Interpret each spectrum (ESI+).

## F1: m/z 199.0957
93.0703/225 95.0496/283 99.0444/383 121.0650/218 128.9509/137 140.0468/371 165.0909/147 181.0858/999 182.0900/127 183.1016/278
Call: Ion formula C10H15O4+; adduct and structure open. Estimated probability 1.00. RT = 91 s.
Peak assignments: 181.0858 C10H13O3+; 140.0468 C7H8O3+•; 121.0650 C8H9O+; 99.0444 C5H7O2+; 95.0496 C6H7O+; 93.0703 C7H9+

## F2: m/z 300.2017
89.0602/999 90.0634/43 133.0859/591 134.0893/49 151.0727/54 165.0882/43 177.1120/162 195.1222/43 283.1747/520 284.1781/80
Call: C12H26O7, seen as [M+NH4]+; assigned to Hexaethylene glycol, OCCOCCOCCOCCOCCOCCO. Estimated probability 0.93. RT = 90 s.
Candidates for C12H26O7 [M+NH4]+, with the chance of each: Hexaethylene glycol, OCCOCCOCCOCCOCCOCCO 93%; other 7%
Peak assignments: 283.1747 C12H27O7+; 195.1222 C8H19O5+ (piece *OCCOCCOCCOCCO); 133.0859 C6H13O3+ (piece *CCOCCOCCO); 89.0602 C4H9O2+ (piece *CCOCCO)

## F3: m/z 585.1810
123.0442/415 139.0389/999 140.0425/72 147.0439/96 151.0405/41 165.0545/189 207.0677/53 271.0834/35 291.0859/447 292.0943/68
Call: C26H33O15+; most likely C26H32O15 as [M+H]+. No structure assigned. Estimated probability 0.98. RT = 91 s.
Peak assignments: 291.0859 C15H15O6+; 165.0545 C9H9O3+; 147.0439 C9H7O2+; 139.0389 C7H7O3+; 123.0442 C7H7O2+

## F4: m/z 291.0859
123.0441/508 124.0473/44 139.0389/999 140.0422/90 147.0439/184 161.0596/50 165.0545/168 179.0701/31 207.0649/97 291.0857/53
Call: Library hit: epicatechin; C15H14O6; [M+H]+; Oc1cc(O)c2c(c1)OC(c1ccc(O)c(O)c1)C(O)C2. Alternative with the same formula: 3`,4,4`,5,7-Pentahydroxyflavan (Oc1cc(O)c2c(c1)OC(c1ccc(O)c(O)c1)CC2O). Possibly an in-source product of F3. RT = 92 s.
Peak assignments: 291.0857 precursor; 207.0649 C11H11O4+; 179.0701 C10H11O3+; 165.0545 C9H9O3+; 161.0596 C10H9O2+; 147.0439 C9H7O2+; 139.0389 C7H7O3+; 123.0441 C7H7O2+

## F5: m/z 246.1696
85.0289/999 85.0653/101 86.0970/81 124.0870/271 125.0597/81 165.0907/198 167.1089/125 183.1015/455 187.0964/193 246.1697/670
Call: Tentative composition C12H24NO4+. Estimated probability 0.82. RT = 92 s.
Peak assignments: 246.1697 precursor; 187.0964 C9H15O4+; 183.1015 C10H15O3+; 165.0907 C10H13O2+; 125.0597 C7H9O2+; 86.0970 C5H12N+; 85.0653 C5H9O+; 85.0289 C4H5O2+

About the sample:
Listed for the study as a whole: Homo sapiens, environmental samples
Instrument: Orbitrap (Q-Exactive)
Preparation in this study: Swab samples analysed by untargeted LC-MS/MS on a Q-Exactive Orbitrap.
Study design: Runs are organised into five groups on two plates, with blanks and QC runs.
This injection: material: swab
